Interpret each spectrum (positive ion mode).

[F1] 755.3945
167.081 15 C8H11N2O2+
184.108 8 C8H14N3O2+
212.101 52 C9H14N3O3+
213.100 6
229.154 91
230.153 13 C15H20NO+
300.118 6
309.156 9
316.149 6
326.167 8
343.197 9
397.134 6
413.200 8
422.220 6
440.252 63
441.251 18
472.229 7
527.238 9
529.272 6
753.366 10
753.451 7
755.396 100 precursor
Result: Likely formula C33H54N8O12 ([M+H]+, ion C33H55N8O12+). (p = 0.95). RT = 171 s

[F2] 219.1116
91.055 6 C7H7+
120.079 22 C8H10N+
146.095 20 C10H12N+
159.149 12
163.078 7
175.099 2
191.105 15
194.940 6
202.061 4
202.084 3 C12H12NO2+
219.111 100 precursor
Result: Likely formula C12H14N2O2 ([M+H]+, ion C12H15N2O2+). (p = 0.73). RT = 142 s.
Candidates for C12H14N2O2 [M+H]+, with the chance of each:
  0.10 Cyclo(L-Phe-Ala), CC1NC(=O)C(Cc2ccccc2)NC1=O
  0.90 something else

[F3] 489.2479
120.078 4
154.083 4
217.131 4
229.155 6 C11H21N2O3+
245.127 100 C14H17N2O2+
246.131 15
344.173 4 C22H22N3O+
Result: Composition C28H33N4O4+; not identified further. Likely class: Carboxylic acids and derivatives. (p = 1.00). RT = 171 s

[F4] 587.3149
86.098 5 C5H12N+
120.078 5
127.088 6
155.083 11
173.083 4
183.147 22 C10H19N2O+
189.122 7 C8H17N2O3+
205.106 9
211.139 12 C6H19N4O4+
212.150 3 C9H18N5O+
229.158 6 C16H21O+
230.116 3 C14H16NO2+
275.129 3
284.145 5
286.174 59
287.174 26
302.148 4 C16H20N3O3+
371.211 5
433.244 6
453.238 5
512.271 4 C28H38N3O6+
587.318 100 precursor
Result: Likely formula C29H42N6O7 ([M+H]+, ion C29H43N6O7+). Likely class: Polypeptides. (p = 0.93). RT = 184 s

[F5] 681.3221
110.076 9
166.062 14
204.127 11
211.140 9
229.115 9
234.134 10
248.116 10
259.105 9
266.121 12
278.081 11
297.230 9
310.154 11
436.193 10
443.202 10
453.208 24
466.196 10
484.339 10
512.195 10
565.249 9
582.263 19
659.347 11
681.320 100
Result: Likely formula C32H46N6O9 ([M+Na]+, ion C32H46N6NaO9+). Likely class: Carboxylic acids and derivatives. Another ion of the same compound would help confirm this. (p = 0.91). RT = 182 s

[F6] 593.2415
150.057 7 C5H9FNO3+
197.121 6
211.992 6
212.142 6
213.070 9
230.110 12
245.128 7
265.164 8 C12H25O6+
279.114 6
288.119 7
296.163 6
317.045 6
327.173 6
331.129 8
345.057 6
346.663 7
349.228 7
371.071 6
470.765 7
590.305 8
591.229 7
593.243 100 precursor
Result: Formula C33H34F2N2O6 ([M+H]+), rings plus double bonds: 17. No structure assigned. RT = 170 s

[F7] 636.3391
120.085 6
198.121 5
205.117 6 C8H17N2O4+
233.131 58 C18H17+
233.166 11 C14H21N2O+
234.130 7 C10H20NO5+
234.167 14 C11H24NO4+
244.172 6
261.085 6
261.123 52 C14H17N2O3+
261.160 13
262.123 6 C18H16NO+
262.163 9
263.113 9
275.075 6 C12H11N4O4+
279.139 8 C19H19O2+
358.201 8
376.182 100
377.188 29
521.200 7 C27H29N4O7+
521.275 24 C29H37N4O5+
636.338 89 precursor
Result: Likely formula C34H45N5O7 ([M+H]+, ion C34H46N5O7+). (p = 0.94). RT = 190 s.
Candidates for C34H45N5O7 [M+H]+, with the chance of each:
  0.12 CCC(C)C(NC(=O)C(N)Cc1ccccc1)C(=O)N1CCCC1C(=O)NC(Cc1ccc(O)cc1)C(=O)N1CCCC1C(=O)O (in silico)
  0.03 CC(C)CC(NC(=O)C(N)Cc1ccccc1)C(=O)N1CCCC1C(=O)NC(Cc1ccc(O)cc1)C(=O)N1CCCC1C(=O)O (in silico)
  0.85 something else

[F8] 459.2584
86.095 2 C5H12N+
150.056 14 C8H8NO2+
169.133 16 C9H17N2O+
195.114 2 C10H15N2O2+
197.128 30 C10H17N2O2+
198.131 5
223.149 3 C17H19+
229.152 7 C11H21N2O3+
249.128 8 C18H17O+
250.128 3
251.148 4 C12H19N4O2+
263.136 35
264.134 4
266.124 2
294.186 3 C20H24NO+
310.205 2
360.190 35 C19H26N3O4+
361.192 7
362.202 3 C19H28N3O4+
363.183 3 C21H23N4O2+
397.210 3 C23H29N2O4+
459.260 100 precursor
Result: Likely formula C24H34N4O5 ([M+H]+, ion C24H35N4O5+). Likely class: Polypeptides. (p = 0.93). RT = 169 s.
Candidates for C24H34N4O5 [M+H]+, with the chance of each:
  0.23 CC(C)C(N)C(=O)N1CCCC1C(=O)N1CCCC1C(=O)NC(Cc1ccccc1)C(=O)O (in silico)
  0.77 something else

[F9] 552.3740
86.095 3 C5H12N+
126.058 2
183.148 9 C10H19N2O+
211.142 20 C11H19N2O2+
229.153 49 C11H21N2O3+
230.159 3
231.157 2
324.225 2
325.213 2
329.179 2
342.244 3 C22H32NO2+
355.185 2
439.286 3 C22H39N4O5+
552.374 100 precursor
Result: Likely formula C28H49N5O6 ([M+H]+, ion C28H50N5O6+). (p = 0.95). RT = 212 s.
Candidates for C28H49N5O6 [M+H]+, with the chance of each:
  0.33 CC(C)CC(N)C(=O)N1CCCC1C(=O)NC(CC(C)C)C(=O)N1CCCC1C(=O)NC(CC(C)C)C(=O)O
  0.10 CCC(C)C(N)C(=O)N1CCCC1C(=O)NC(C(=O)N1CCCC1C(=O)NC(C(=O)O)C(C)CC)C(C)CC (in silico)
  0.57 something else

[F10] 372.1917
100.078 8
116.072 12 C5H10NO2+
128.072 11 C6H10NO2+
132.081 13 C9H10N+
136.079 7
165.032 7
181.095 11 C9H13N2O2+
201.138 71 C13H17N2+
204.134 6 C8H18N3O3+
229.135 20 C14H17N2O+
230.137 12 C11H20NO4+
235.085 7
242.175 6
257.076 6
257.127 67 C15H17N2O2+
258.124 12
275.137 42 C15H19N2O3+
276.144 6
285.181 10
327.877 7
329.067 11
372.189 100 precursor
Result: Likely formula C20H25N3O4 ([M+H]+, ion C20H26N3O4+). Likely class: Carboxylic acids and derivatives. (p = 0.91). RT = 168 s

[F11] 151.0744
105.067 23
107.084 100 C8H11+
151.074 79 precursor
Result: Likely formula C9H10O2 ([M+H]+, ion C9H11O2+). Likely class: Benzene and substituted derivatives. (p = 0.99). RT = 237 s.
Candidates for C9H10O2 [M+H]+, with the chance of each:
  0.10 3,4-Dimethylbenzoic acid, Cc1ccc(C(=O)O)cc1C
  0.04 3,5-dimethylbenzoic acid, Cc1cc(C)cc(C(=O)O)c1
  0.86 something else

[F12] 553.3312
116.072 4
121.954 4
183.111 9 C9H15N2O2+
195.110 4
200.140 28
201.139 7 C13H17N2+
228.134 13 C10H18N3O3+
229.153 38 C11H21N2O3+
230.159 6
235.108 6
260.144 4 C19H18N+
308.191 4
325.185 7
326.203 100
327.209 17
328.203 4
360.193 6
387.250 4
449.230 4
483.173 6
535.284 4
545.958 4
Result: Likely formula C26H44N6O7 ([M+H]+, ion C26H45N6O7+). Likely class: Polypeptides. (p = 0.94). RT = 185 s.
Candidates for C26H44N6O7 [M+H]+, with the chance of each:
  0.30 CCC(C)C(NC(=O)C(N)CC(N)=O)C(=O)N1CCCC1C(=O)N1CCCC1C(=O)NC(CC(C)C)C(=O)O
  0.08 CCC(C)C(NC(=O)C1CCCN1C(=O)C1CCCN1C(=O)C(NC(=O)C(N)CC(N)=O)C(C)CC)C(=O)O (in silico)
  0.62 something else

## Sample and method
Source: Staphylococcus aureus
MS platform: maXis
Study design: Staphylococcus aureus isolates were obtained from patients with atopic dermatitis, from lesional and nonlesional skin sites. Extracts were analysed by LC-MS/MS to profile the metabolites of the isolates.
Clinical group: atopic dermatitis
Extract: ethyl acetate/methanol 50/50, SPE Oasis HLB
Material: bacterial isolate extract
Data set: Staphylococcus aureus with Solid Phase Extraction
